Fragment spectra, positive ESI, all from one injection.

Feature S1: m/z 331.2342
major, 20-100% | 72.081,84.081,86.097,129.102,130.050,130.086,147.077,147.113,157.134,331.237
Level 3: related to the [M+H]+ ion of leucylvalyllysine, CC(C)CC(N)C(=O)NC(C(=O)NC(CCCCN)C(=O)O)C(C)C, with -C2H4 (-28.0313 Da). That gives C15H30N4O4 ([M+H]+). The scaffold is a hypothesis. Eluted at 21 s.

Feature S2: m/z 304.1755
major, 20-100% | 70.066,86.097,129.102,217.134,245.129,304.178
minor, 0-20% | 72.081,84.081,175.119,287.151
C15H22N5O2+; most likely C15H21N5O2 as [M+H]+. No structure assigned. Eluted at 37 s.
Possible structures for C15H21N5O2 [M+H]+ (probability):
- N=C(N)NCCCC1NC(=O)C(Cc2ccccc2)NC1=O (53%)
- CC1(CCNC(=N)N)NC(=O)C(Cc2ccccc2)NC1=O (in silico) (3%)
- none of these (44%)

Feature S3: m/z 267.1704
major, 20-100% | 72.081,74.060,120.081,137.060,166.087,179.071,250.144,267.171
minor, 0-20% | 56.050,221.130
Ion formula C14H23N2O3+; adduct and structure open. Eluted at 44 s.

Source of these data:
Organism: Mus musculus
Acquired on: Q Exactive
Material: caecum
Method: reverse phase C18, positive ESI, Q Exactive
Extract: methanol-water (1:1)
Project: ABX 3D Mouse Plates 1-16
Accession: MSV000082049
